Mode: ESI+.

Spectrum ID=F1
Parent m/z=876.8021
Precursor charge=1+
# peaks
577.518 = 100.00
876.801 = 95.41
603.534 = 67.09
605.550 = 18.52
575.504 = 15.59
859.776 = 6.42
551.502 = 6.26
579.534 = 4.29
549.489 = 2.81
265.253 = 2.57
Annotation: [M+NH4]+ of TG 52:2, C55H102O6 (rule-based lipid annotation). Sum composition; the individual chains are not resolved. tR 639 s.
Annotated peaks: 551.502: C35H67O4+; 575.504: C37H67O4+; 577.518: C37H69O4+; 579.534: C37H71O4+; 603.534: C39H71O4+; 605.550: C39H73O4+; 876.801: C55H106NO6+ (precursor)

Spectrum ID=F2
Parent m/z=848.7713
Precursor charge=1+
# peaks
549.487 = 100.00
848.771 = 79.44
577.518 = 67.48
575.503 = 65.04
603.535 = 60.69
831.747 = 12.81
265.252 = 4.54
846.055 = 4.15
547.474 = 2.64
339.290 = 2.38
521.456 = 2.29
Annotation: Level 3: TG 50:2 | C53H98O6 | [M+NH4]+. Only the total of carbons and double bonds is known. tR 620 s.
Annotated peaks: 265.252: C18H33O+; 549.487: C35H65O4+; 575.503: C37H67O4+; 577.518: C37H69O4+; 603.535: C39H71O4+; 848.771: C53H102NO6+ (precursor)

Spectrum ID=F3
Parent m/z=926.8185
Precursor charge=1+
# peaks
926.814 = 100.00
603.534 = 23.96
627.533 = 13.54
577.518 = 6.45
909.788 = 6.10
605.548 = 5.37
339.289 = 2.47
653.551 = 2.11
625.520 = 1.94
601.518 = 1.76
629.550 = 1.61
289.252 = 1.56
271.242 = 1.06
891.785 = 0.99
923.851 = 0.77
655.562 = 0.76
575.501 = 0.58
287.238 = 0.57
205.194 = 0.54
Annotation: Lipid: TG 56:5 (C59H104O6, [M+NH4]+). tR 638 s.
Annotated peaks: 271.242: C20H31+; 289.252: C20H33O+; 339.289: C21H39O3+; 577.518: C37H69O4+; 601.518: C39H69O4+; 603.534: C39H71O4+; 605.548: C39H73O4+; 625.520: C41H69O4+; 627.533: C41H71O4+; 629.550: C41H73O4+; 653.551: C43H73O4+; 909.788: C59H105O6+ loss of NH3; 926.814: C59H108NO6+ (precursor)

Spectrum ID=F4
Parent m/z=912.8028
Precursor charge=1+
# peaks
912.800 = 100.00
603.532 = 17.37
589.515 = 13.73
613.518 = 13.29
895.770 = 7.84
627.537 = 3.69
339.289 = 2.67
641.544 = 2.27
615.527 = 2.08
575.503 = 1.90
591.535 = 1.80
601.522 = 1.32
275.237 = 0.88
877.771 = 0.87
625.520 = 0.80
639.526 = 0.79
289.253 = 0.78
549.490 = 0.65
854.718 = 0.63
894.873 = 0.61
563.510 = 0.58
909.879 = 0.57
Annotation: Level 3: TG 55:5 | C58H102O6 | [M+NH4]+. Only the total of carbons and double bonds is known. tR 626 s.
Annotated peaks: 275.237: C19H31O+; 289.253: C20H33O+; 339.289: C21H39O3+; 575.503: C37H67O4+; 589.515: C38H69O4+; 603.532: C39H71O4+; 613.518: C40H69O4+; 895.770: C58H103O6+ loss of NH3; 912.800: C58H106NO6+ (precursor)

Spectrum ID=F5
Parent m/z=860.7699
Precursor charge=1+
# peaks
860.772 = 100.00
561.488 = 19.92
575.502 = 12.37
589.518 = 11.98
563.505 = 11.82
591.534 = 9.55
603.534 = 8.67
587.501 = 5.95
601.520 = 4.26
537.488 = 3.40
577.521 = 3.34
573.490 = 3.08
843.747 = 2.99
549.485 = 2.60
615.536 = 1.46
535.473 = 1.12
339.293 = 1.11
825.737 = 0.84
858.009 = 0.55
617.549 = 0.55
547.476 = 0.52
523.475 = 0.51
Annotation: Lipid: TG 51:3 (C54H98O6, [M+NH4]+). Sum composition; the individual chains are not resolved. tR 621 s.
Annotated peaks: 549.485: C35H65O4+; 561.488: C36H65O4+; 575.502: C37H67O4+; 587.501: C38H67O4+; 589.518: C38H69O4+; 591.534: C38H71O4+; 601.520: C39H69O4+; 603.534: C39H71O4+; 860.772: C54H102NO6+ (precursor)

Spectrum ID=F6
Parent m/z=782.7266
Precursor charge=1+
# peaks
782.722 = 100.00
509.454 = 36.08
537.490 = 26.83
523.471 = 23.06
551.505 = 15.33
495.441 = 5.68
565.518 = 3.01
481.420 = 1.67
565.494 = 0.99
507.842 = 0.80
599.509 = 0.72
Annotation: Level 3: TG 45:0 | C48H92O6 | [M+NH4]+. Sum composition; the individual chains are not resolved. tR 610 s.
Annotated peaks: 495.441: C31H59O4+; 509.454: C32H61O4+; 523.471: C33H63O4+; 565.518: C36H69O4+; 782.722: C48H96NO6+ (precursor)

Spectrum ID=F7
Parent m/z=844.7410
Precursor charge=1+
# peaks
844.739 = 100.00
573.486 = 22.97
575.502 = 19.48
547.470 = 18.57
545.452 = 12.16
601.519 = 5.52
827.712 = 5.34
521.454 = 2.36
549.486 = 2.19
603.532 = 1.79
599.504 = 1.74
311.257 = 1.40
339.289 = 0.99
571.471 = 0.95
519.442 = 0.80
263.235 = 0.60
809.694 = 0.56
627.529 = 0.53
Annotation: [M+NH4]+ of TG 50:4, C53H94O6 (rule-based lipid annotation). tR 600 s.
Annotated peaks: 311.257: C19H35O3+; 339.289: C21H39O3+; 521.454: C33H61O4+; 545.452: C35H61O4+; 547.470: C35H63O4+; 549.486: C35H65O4+; 571.471: C37H63O4+; 573.486: C37H65O4+; 575.502: C37H67O4+; 601.519: C39H69O4+; 603.532: C39H71O4+; 827.712: C53H95O6+ loss of NH3; 844.739: C53H98NO6+ (precursor)

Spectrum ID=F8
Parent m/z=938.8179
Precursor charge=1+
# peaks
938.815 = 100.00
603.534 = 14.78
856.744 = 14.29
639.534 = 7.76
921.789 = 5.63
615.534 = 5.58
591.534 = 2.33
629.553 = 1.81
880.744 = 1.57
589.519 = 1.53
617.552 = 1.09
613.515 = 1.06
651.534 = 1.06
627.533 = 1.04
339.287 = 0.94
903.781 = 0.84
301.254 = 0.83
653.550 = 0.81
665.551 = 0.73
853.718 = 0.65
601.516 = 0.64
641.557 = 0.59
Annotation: Level 3: TG 57:6 | C60H104O6 | [M+NH4]+. Sum composition; the individual chains are not resolved. tR 633 s.
Annotated peaks: 339.287: C21H39O3+; 589.519: C38H69O4+; 591.534: C38H71O4+; 601.516: C39H69O4+; 603.534: C39H71O4+; 613.515: C40H69O4+; 615.534: C40H71O4+; 627.533: C41H71O4+; 639.534: C42H71O4+; 651.534: C43H71O4+; 653.550: C43H73O4+; 665.551: C44H73O4+; 880.744: C57H100O6+•; 921.789: C60H105O6+ loss of NH3; 938.815: C60H108NO6+ (precursor)

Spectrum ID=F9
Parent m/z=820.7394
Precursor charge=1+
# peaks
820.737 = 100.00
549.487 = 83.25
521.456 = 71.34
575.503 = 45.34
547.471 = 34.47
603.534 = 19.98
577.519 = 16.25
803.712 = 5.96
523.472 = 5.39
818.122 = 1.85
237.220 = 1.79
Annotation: Lipid: TG 48:2 (C51H94O6, [M+NH4]+). tR 608 s.
Annotated peaks: 521.456: C33H61O4+; 523.472: C33H63O4+; 547.471: C35H63O4+; 549.487: C35H65O4+; 575.503: C37H67O4+; 577.519: C37H69O4+; 603.534: C39H71O4+; 803.712: C51H95O6+ loss of NH3; 820.737: C51H98NO6+ (precursor)

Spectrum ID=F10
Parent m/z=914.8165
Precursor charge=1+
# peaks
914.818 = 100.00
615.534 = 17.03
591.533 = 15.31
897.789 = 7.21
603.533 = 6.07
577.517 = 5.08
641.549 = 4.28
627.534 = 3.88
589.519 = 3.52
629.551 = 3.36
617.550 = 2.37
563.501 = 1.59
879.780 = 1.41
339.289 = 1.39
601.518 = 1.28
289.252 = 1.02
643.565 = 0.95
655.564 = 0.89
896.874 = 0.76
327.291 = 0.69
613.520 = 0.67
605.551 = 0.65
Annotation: Lipid: TG 55:4 (C58H104O6, [M+NH4]+). Only the total of carbons and double bonds is known. tR 637 s.
Annotated peaks: 289.252: C20H33O+; 339.289: C21H39O3+; 563.501: C36H67O4+; 577.517: C37H69O4+; 589.519: C38H69O4+; 591.533: C38H71O4+; 601.518: C39H69O4+; 603.533: C39H71O4+; 615.534: C40H71O4+; 617.550: C40H73O4+; 627.534: C41H71O4+; 629.551: C41H73O4+; 641.549: C42H73O4+; 643.565: C42H75O4+; 655.564: C43H75O4+; 879.780: C58H103O5+ loss of H2O + NH3; 897.789: C58H105O6+ loss of NH3; 914.818: C58H108NO6+ (precursor)

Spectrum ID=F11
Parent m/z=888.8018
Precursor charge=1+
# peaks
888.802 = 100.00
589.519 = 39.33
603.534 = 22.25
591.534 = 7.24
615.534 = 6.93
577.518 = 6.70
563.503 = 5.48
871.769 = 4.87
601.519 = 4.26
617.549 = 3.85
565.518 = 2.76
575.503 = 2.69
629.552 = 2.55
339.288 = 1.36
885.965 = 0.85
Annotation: triacylglycerol; TG 53:3; C56H102O6; [M+NH4]+. tR 634 s.
Annotated peaks: 563.503: C36H67O4+; 565.518: C36H69O4+; 575.503: C37H67O4+; 577.518: C37H69O4+; 589.519: C38H69O4+; 591.534: C38H71O4+; 601.519: C39H69O4+; 603.534: C39H71O4+; 615.534: C40H71O4+; 617.549: C40H73O4+; 871.769: C56H103O6+ loss of NH3; 888.802: C56H106NO6+ (precursor)

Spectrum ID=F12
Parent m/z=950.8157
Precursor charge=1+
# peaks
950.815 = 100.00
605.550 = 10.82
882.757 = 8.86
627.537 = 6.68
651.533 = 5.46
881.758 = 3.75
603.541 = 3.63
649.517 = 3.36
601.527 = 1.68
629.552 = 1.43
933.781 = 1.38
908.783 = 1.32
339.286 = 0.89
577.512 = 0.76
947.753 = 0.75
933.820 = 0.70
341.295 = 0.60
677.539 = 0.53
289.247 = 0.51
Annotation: Ion formula C61H108NO6+; adduct and structure open. Likely class: Glycerolipids. tR 635 s.
Annotated peaks: 605.550: C39H73O4+; 629.552: C44H71NO+•; 649.517: C43H69O4+; 651.533: C43H71O4+; 881.758: C57H101O6+ loss of C4H7N; 908.783: C59H104O6+•; 950.815: C61H108NO6+ (precursor)

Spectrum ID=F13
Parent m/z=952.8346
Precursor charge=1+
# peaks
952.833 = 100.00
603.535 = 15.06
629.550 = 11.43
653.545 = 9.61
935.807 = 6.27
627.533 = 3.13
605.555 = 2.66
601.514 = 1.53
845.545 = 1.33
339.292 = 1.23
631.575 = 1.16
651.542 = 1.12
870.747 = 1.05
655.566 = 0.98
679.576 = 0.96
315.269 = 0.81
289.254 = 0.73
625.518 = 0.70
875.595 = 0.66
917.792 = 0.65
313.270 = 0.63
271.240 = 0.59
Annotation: Ion formula C61H110NO6+; adduct and structure open. Likely class: Glycerolipids. tR 640 s.
Annotated peaks: 625.518: C41H69O4+; 627.533: C41H71O4+; 629.550: C41H73O4+; 653.545: C43H73O4+; 655.566: C43H75O4+; 870.747: C55H100NO6+ loss of C6H10; 917.792: C61H105O5+ loss of H2O + NH3; 935.807: C61H107O6+ loss of NH3; 952.833: C61H110NO6+ (precursor)

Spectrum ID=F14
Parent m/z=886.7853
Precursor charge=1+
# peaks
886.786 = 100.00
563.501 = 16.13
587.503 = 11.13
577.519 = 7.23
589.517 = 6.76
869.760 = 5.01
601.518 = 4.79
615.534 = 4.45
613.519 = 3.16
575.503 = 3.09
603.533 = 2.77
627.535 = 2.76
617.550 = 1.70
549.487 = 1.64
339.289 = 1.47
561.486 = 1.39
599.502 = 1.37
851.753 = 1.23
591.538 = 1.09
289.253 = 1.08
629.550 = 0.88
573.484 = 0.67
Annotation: Lipid: TG 53:4 (C56H100O6, [M+NH4]+). tR 624 s.
Annotated peaks: 289.253: C20H33O+; 339.289: C21H39O3+; 549.487: C35H65O4+; 561.486: C36H65O4+; 563.501: C36H67O4+; 573.484: C37H65O4+; 575.503: C37H67O4+; 577.519: C37H69O4+; 587.503: C38H67O4+; 589.517: C38H69O4+; 599.502: C39H67O4+; 601.518: C39H69O4+; 603.533: C39H71O4+; 613.519: C40H69O4+; 615.534: C40H71O4+; 617.550: C40H73O4+; 627.535: C41H71O4+; 629.550: C41H73O4+; 869.760: C56H101O6+ loss of NH3; 886.786: C56H104NO6+ (precursor)

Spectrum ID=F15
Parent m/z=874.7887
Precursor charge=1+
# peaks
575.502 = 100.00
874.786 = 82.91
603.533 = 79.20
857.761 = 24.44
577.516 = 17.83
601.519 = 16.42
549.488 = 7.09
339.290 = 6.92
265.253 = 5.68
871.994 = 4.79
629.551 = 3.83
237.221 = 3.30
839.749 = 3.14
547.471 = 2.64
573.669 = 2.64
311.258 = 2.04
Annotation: Level 3: TG 52:3 | C55H100O6 | [M+NH4]+. Sum composition; the individual chains are not resolved. tR 623 s.
Annotated peaks: 265.253: C18H33O+; 339.290: C21H39O3+; 549.488: C35H65O4+; 575.502: C37H67O4+; 577.516: C37H69O4+; 601.519: C39H69O4+; 603.533: C39H71O4+; 874.786: C55H104NO6+ (precursor)

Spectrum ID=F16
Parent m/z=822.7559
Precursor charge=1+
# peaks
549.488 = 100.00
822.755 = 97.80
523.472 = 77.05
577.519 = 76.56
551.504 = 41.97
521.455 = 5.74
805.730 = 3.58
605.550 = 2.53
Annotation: Level 3: TG 48:1 | C51H96O6 | [M+NH4]+. tR 620 s.
Annotated peaks: 521.455: C33H61O4+; 523.472: C33H63O4+; 549.488: C35H65O4+; 577.519: C37H69O4+; 822.755: C51H100NO6+ (precursor)

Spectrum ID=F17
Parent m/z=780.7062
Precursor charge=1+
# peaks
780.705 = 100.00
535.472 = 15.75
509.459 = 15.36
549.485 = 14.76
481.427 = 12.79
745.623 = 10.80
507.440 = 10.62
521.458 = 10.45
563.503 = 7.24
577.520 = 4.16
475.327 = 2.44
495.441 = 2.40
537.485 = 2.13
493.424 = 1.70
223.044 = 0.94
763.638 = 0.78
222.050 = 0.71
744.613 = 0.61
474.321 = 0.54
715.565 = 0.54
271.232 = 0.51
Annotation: Level 3: TG 45:1 | C48H90O6 | [M+NH4]+. Sum composition; the individual chains are not resolved. tR 595 s.
Annotated peaks: 493.424: C31H57O4+; 507.440: C32H59O4+; 535.472: C34H63O4+; 537.485: C34H65O4+; 549.485: C35H65O4+; 563.503: C36H67O4+; 780.705: C48H94NO6+ (precursor)

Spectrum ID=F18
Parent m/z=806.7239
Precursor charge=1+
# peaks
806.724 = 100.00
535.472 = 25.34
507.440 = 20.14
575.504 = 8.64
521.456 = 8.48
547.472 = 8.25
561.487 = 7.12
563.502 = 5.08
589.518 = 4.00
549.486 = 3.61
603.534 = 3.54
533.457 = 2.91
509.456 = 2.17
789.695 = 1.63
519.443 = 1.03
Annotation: Lipid: TG 47:2 (C50H92O6, [M+NH4]+). Only the total of carbons and double bonds is known. tR 599 s.
Annotated peaks: 507.440: C32H59O4+; 509.456: C32H61O4+; 521.456: C33H61O4+; 535.472: C34H63O4+; 547.472: C35H63O4+; 549.486: C35H65O4+; 561.487: C36H65O4+; 563.502: C36H67O4+; 575.504: C37H67O4+; 589.518: C38H69O4+; 603.534: C39H71O4+; 789.695: C50H93O6+ loss of NH3; 806.724: C50H96NO6+ (precursor)

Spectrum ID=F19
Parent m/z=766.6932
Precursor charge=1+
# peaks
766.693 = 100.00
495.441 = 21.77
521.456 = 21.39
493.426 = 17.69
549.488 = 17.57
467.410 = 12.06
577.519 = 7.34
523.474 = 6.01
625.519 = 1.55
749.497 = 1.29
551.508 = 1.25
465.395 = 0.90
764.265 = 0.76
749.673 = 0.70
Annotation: [M+NH4]+ of TG 44:1, C47H88O6 (rule-based lipid annotation). tR 590 s.
Annotated peaks: 495.441: C31H59O4+; 521.456: C33H61O4+; 549.488: C35H65O4+; 577.519: C37H69O4+; 766.693: C47H92NO6+ (precursor)

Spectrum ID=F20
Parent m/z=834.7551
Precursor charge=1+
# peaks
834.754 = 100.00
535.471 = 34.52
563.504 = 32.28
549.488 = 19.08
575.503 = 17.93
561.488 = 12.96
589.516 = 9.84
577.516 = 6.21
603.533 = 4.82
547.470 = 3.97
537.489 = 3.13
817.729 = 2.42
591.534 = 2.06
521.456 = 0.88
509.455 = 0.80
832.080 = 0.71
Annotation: Level 3: TG 49:2 | C52H96O6 | [M+NH4]+. Sum composition; the individual chains are not resolved. tR 615 s.
Annotated peaks: 535.471: C34H63O4+; 547.470: C35H63O4+; 549.488: C35H65O4+; 561.488: C36H65O4+; 563.504: C36H67O4+; 575.503: C37H67O4+; 577.516: C37H69O4+; 589.516: C38H69O4+; 591.534: C38H71O4+; 603.533: C39H71O4+; 817.729: C52H97O6+ loss of NH3; 834.754: C52H100NO6+ (precursor)

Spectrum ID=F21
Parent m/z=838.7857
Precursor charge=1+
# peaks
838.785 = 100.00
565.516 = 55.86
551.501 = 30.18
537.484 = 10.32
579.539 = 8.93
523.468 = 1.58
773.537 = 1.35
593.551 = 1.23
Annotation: [M+NH4]+ of TG 49:0, C52H100O6 (rule-based lipid annotation). tR 638 s.
Annotated peaks: 537.484: C34H65O4+; 551.501: C35H67O4+; 565.516: C36H69O4+; 838.785: C52H104NO6+ (precursor)

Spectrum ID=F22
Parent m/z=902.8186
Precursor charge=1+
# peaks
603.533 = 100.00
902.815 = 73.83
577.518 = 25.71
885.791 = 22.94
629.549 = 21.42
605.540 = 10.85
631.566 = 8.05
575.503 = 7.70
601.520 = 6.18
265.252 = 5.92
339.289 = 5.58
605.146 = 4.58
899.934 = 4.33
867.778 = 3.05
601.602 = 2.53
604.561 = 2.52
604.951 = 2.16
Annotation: [M+NH4]+ of TG 54:3, C57H104O6 (rule-based lipid annotation). Sum composition; the individual chains are not resolved. tR 639 s.
Annotated peaks: 265.252: C18H33O+; 339.289: C21H39O3+; 575.503: C37H67O4+; 577.518: C37H69O4+; 603.533: C39H71O4+; 629.549: C41H73O4+; 631.566: C41H75O4+; 885.791: C57H105O6+ loss of NH3; 902.815: C57H108NO6+ (precursor)

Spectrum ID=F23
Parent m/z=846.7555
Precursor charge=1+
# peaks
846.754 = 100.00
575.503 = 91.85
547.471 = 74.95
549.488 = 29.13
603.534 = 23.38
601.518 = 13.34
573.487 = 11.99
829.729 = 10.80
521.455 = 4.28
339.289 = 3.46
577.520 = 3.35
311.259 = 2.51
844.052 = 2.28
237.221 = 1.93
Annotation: [M+NH4]+ of TG 50:3, C53H96O6 (rule-based lipid annotation). Sum composition; the individual chains are not resolved. tR 610 s.
Annotated peaks: 521.455: C33H61O4+; 547.471: C35H63O4+; 549.488: C35H65O4+; 573.487: C37H65O4+; 575.503: C37H67O4+; 601.518: C39H69O4+; 603.534: C39H71O4+; 846.754: C53H100NO6+ (precursor)

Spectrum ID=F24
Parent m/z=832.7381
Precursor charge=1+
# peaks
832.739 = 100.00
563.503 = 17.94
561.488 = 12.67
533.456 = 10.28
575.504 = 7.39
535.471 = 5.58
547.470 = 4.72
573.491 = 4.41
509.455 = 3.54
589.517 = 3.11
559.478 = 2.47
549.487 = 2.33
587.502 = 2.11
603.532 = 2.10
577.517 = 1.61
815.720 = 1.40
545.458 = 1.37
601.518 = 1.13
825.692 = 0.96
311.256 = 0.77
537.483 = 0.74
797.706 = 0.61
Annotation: Level 3: TG 49:3 | C52H94O6 | [M+NH4]+. Sum composition; the individual chains are not resolved. tR 606 s.
Annotated peaks: 311.256: C19H35O3+; 509.455: C32H61O4+; 533.456: C34H61O4+; 535.471: C34H63O4+; 537.483: C34H65O4+; 547.470: C35H63O4+; 549.487: C35H65O4+; 561.488: C36H65O4+; 563.503: C36H67O4+; 575.504: C37H67O4+; 577.517: C37H69O4+; 587.502: C38H67O4+; 589.517: C38H69O4+; 601.518: C39H69O4+; 603.532: C39H71O4+; 832.739: C52H98NO6+ (precursor)

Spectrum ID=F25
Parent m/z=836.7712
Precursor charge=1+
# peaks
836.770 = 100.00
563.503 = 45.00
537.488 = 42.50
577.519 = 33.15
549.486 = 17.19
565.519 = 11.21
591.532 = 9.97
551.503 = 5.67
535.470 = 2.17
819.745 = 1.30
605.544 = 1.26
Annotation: [M+NH4]+ of TG 49:1, C52H98O6 (rule-based lipid annotation). Sum composition; the individual chains are not resolved. tR 626 s.
Annotated peaks: 535.470: C34H63O4+; 537.488: C34H65O4+; 549.486: C35H65O4+; 551.503: C35H67O4+; 563.503: C36H67O4+; 565.519: C36H69O4+; 577.519: C37H69O4+; 591.532: C38H71O4+; 836.770: C52H102NO6+ (precursor)

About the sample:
Organism or sample type: Homo sapiens
Run details: strain: HuH-7 Lok; material: cultured hepatoma cells; time: 24 h; method: positive mode QTOF lipidomics; medium: delipidated serum DMEM; treatment: oleic acid 200 uM; genotype: empty vector control
Project: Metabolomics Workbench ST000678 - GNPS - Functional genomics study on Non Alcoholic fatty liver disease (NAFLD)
